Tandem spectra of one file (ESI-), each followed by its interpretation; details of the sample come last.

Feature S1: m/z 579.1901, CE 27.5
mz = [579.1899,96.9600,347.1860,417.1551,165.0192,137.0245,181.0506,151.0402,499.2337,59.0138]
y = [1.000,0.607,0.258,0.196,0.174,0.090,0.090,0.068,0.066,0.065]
C28H35O11S-; most likely C28H36O11S as [M-H]-. No structure assigned. (p = 0.93).
Peaks:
59.0138 = C2H3O2-
96.9600 = HO4S-
137.0245 = C7H5O3-
151.0402 = C8H7O3-
165.0192 = C8H5O4-
181.0506 = C9H9O4-
499.2337 = C28H35O8-
579.1899 = C28H35O11S- precursor

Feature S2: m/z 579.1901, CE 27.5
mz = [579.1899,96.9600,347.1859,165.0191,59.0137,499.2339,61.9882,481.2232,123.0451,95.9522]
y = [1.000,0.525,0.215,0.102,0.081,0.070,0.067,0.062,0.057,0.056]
Ion formula C28H35O11S-; adduct and structure open. (p = 0.96).
Peaks:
59.0137 = C2H3O2-
96.9600 = HO4S-
123.0451 = C7H7O2-
165.0191 = C8H5O4-
481.2232 = C28H33O7-
499.2339 = C28H35O8-
579.1899 = C28H35O11S- precursor

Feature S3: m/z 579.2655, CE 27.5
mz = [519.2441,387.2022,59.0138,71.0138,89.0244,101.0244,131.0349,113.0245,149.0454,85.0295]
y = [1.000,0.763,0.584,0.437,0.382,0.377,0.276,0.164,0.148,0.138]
Ion formula C26H43O14-; adduct and structure open. (p = 0.96).
Peaks:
59.0138 = C2H3O2-
71.0138 = C3H3O2-
85.0295 = C4H5O2-
89.0244 = C3H5O3-
101.0244 = C4H5O3-
113.0245 = C5H5O3-
131.0349 = C5H7O4-
149.0454 = C5H9O5-
387.2022 = C19H31O8-
519.2441 = C24H39O12-

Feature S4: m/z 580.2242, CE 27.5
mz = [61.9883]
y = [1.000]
Precursor ion composition C24H38NO15-; no structure assigned.

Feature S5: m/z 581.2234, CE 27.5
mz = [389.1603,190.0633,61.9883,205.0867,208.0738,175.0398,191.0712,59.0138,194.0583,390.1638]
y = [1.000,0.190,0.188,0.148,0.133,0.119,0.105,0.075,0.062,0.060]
Ion formula C28H37O13-; adduct and structure open. (p = 0.99).
Peaks:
59.0138 = C2H3O2-
175.0398 = C10H7O3-
190.0633 = C11H10O3-•
191.0712 = C11H11O3-
205.0867 = C12H13O3-
208.0738 = C11H12O4-•
389.1603 = C21H25O7-

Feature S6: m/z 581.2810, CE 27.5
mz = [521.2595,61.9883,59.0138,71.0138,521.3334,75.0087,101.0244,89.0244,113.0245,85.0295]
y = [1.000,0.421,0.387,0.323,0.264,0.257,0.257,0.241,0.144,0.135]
Ion formula C26H45O14-; adduct and structure open. (p = 0.99).
Peaks:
59.0138 = C2H3O2-
71.0138 = C3H3O2-
75.0087 = C2H3O3-
85.0295 = C4H5O2-
89.0244 = C3H5O3-
101.0244 = C4H5O3-
113.0245 = C5H5O3-
521.2595 = C24H41O12-

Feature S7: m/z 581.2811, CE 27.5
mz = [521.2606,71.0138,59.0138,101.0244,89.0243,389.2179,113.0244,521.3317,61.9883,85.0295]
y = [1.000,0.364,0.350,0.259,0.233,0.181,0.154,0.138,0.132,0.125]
Ion formula C26H45O14-; adduct and structure open. (p = 0.99).
Peaks:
59.0138 = C2H3O2-
71.0138 = C3H3O2-
85.0295 = C4H5O2-
89.0243 = C3H5O3-
101.0244 = C4H5O3-
113.0244 = C5H5O3-
389.2179 = C19H33O8-
521.2606 = C24H41O12-

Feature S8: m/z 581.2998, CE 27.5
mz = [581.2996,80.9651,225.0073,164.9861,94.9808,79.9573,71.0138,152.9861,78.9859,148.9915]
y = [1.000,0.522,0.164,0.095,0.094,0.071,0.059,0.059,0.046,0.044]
C27H49O11S-; most likely C27H50O11S as [M-H]-. No structure assigned. (p = 0.99).
Peaks:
71.0138 = C3H3O2-
78.9859 = CH3O2S-
80.9651 = HO3S-
94.9808 = CH3O3S-
148.9915 = C4H5O4S-
152.9861 = C3H5O5S-
164.9861 = C4H5O5S-
225.0073 = C6H9O7S-
581.2996 = C27H49O11S- precursor

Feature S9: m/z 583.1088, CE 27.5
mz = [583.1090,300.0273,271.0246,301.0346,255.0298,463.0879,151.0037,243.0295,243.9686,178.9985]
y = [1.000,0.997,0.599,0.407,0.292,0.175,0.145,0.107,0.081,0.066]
C28H23O14-; most likely C28H24O14 as [M-H]-. No structure assigned. (p = 1.00).
Chance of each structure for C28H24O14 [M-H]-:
quercetin 3-(6''-p-hydroxybenzoylgalactoside), O=C(OCC1OC(Oc2c(-c3ccc(O)c(O)c3)oc3cc(O)cc(O)c3c2=O)C(O)C(O)C1O)c1ccc(O)cc1 (14%)
O=C(OC1C(Oc2c(-c3ccc(O)c(O)c3)oc3cc(O)cc(O)c3c2=O)OC(CO)C(O)C1O)c1ccc(O)cc1 (in silico) (12%)
none of these (74%)
Peaks:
243.0295 = C13H7O5-
300.0273 = C15H8O7-•
463.0879 = C21H19O12-
583.1090 = C28H23O14- precursor

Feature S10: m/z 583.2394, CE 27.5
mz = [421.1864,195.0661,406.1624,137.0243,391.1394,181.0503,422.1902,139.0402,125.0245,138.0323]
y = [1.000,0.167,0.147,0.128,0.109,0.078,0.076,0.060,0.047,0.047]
C28H39O13-; most likely C28H40O13 as [M-H]-. No structure assigned. (p = 1.00).
Peaks:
125.0245 = C6H5O3-
137.0243 = C7H5O3-
139.0402 = C7H7O3-
181.0503 = C9H9O4-
195.0661 = C10H11O4-
391.1394 = C20H23O8-
421.1864 = C22H29O8-

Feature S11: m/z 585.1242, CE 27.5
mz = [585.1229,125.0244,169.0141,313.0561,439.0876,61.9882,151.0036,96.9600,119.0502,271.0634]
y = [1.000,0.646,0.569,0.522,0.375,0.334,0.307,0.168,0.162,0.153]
Ion formula C28H25O14-; adduct and structure open. (p = 1.00).
Peaks:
119.0502 = C8H7O-
125.0244 = C6H5O3-
169.0141 = C7H5O5-
313.0561 = C13H13O9-
439.0876 = C19H19O12-
585.1229 = C28H25O14- precursor

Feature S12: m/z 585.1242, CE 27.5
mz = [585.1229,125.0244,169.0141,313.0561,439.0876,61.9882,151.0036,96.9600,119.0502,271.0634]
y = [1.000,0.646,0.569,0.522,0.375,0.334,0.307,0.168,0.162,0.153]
Ion formula C28H25O14-; adduct and structure open. (p = 1.00).
Peaks:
119.0502 = C8H7O-
125.0244 = C6H5O3-
169.0141 = C7H5O5-
313.0561 = C13H13O9-
439.0876 = C19H19O12-
585.1229 = C28H25O14- precursor

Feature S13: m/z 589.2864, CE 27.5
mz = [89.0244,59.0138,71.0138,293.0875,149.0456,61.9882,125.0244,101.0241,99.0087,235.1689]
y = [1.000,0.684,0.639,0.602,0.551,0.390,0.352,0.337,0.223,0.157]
Ion formula C28H45O13-; adduct and structure open. (p = 0.99).
Peaks:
59.0138 = C2H3O2-
71.0138 = C3H3O2-
89.0244 = C3H5O3-
99.0087 = C4H3O3-
101.0241 = C4H5O3-
125.0244 = C6H5O3-
149.0456 = C5H9O5-
293.0875 = C11H17O9-

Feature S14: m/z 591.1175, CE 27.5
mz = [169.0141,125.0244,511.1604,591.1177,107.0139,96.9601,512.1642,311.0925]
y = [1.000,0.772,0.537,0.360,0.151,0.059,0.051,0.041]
C27H27O13S-; most likely C27H28O13S as [M-H]-. No structure assigned. (p = 0.99).
Peaks:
96.9601 = HO4S-
125.0244 = C6H5O3-
169.0141 = C7H5O5-
311.0925 = C18H15O5-
511.1604 = C27H27O10-
591.1177 = C27H27O13S- precursor

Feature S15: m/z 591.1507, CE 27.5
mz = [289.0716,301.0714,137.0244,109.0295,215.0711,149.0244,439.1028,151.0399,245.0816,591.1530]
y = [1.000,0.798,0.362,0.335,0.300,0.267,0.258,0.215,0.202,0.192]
Ion formula C31H27O12-; adduct and structure open. Likely class: Flavonoids. (p = 1.00).
Peaks:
109.0295 = C6H5O2-
137.0244 = C7H5O3-
149.0244 = C8H5O3-
151.0399 = C8H7O3-
215.0711 = C13H11O3-
245.0816 = C14H13O4-
289.0716 = C15H13O6-
301.0714 = C16H13O6-
439.1028 = C23H19O9-
591.1530 = C31H27O12- precursor

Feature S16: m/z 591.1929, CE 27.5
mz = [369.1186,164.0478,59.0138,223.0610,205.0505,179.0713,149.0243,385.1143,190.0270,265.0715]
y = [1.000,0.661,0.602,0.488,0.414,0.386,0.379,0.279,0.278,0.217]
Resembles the [M-H]- spectrum of Sibiricose A1 (COc1cc(C=CC(=O)OCC2OC(OC3(CO)OC(CO)C(O)C3O)C(O)C(O)C2O)cc(OC)c1O, m/z 547.1668); the precursor differs by +C2H4O. 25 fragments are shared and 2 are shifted. Formula C25H36O16, [M-H]-. The scaffold is a hypothesis.
Peaks:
59.0138 = C2H3O2-
149.0243 = C8H5O3-
164.0478 = C9H8O3-•
179.0713 = C10H11O3-
190.0270 = C10H6O4-•
205.0505 = C11H9O4-
223.0610 = C11H11O5-
265.0715 = C13H13O6-
369.1186 = C17H21O9-

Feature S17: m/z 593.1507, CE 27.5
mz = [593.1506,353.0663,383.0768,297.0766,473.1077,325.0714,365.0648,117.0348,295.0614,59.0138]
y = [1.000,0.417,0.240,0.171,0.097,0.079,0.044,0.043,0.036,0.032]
[M-H]-, C27H30O15, O=c1cc(-c2ccc(O)cc2)oc2c(C3OC(CO)C(O)C(O)C3O)c(O)c(C3OC(CO)C(O)C(O)C3O)c(O)c12, Vicenin 2 [level 2].
Peaks:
117.0348 = C8H5O-
295.0614 = C17H11O5-
297.0766 = C17H13O5-
325.0714 = C18H13O6-
353.0663 = C19H13O7-
383.0768 = C20H15O8-
593.1506 = C27H29O15- precursor

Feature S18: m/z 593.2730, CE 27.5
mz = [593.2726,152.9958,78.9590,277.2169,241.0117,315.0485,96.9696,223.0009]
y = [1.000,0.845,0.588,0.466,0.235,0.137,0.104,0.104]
Lipid: LPI 18:3 (C27H47O12P, [M-H]-).
Peaks:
78.9590 = O3P-
96.9696 = H2O4P-
152.9958 = C3H6O5P-
223.0009 = C6H8O7P-
241.0117 = C6H10O8P-
277.2169 = C18H29O2-
315.0485 = C9H16O10P-
593.2726 = C27H46O12P- precursor

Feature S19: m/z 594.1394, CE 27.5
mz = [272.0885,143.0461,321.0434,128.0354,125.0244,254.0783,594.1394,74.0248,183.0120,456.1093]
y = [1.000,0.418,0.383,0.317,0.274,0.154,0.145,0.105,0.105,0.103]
Ion formula C25H28N3O12S-; adduct and structure open. (p = 0.99).
Peaks:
74.0248 = C2H4NO2-
125.0244 = C6H5O3-
128.0354 = C5H6NO3-
143.0461 = C5H7N2O3-
183.0120 = C8H7O3S-
254.0783 = C10H12N3O5-
456.1093 = C18H22N3O9S-
594.1394 = C25H28N3O12S- precursor

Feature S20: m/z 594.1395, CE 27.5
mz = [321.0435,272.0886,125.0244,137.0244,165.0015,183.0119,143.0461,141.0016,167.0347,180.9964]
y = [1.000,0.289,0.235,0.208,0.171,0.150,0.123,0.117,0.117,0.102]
Ion formula C25H28N3O12S-; adduct and structure open. (p = 0.99).
Peaks:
125.0244 = C6H5O3-
137.0244 = C7H5O3-
141.0016 = C6H5O2S-
143.0461 = C5H7N2O3-
165.0015 = C8H5O2S-
167.0347 = C8H7O4-
180.9964 = C8H5O3S-
183.0119 = C8H7O3S-
272.0886 = C10H14N3O6-

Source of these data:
Organism listed for the study: Camellia sinensis
MS platform: Q Exactive
Title: Reference metabolome of Camellia sinensis, several tissues, redundant spectra removed
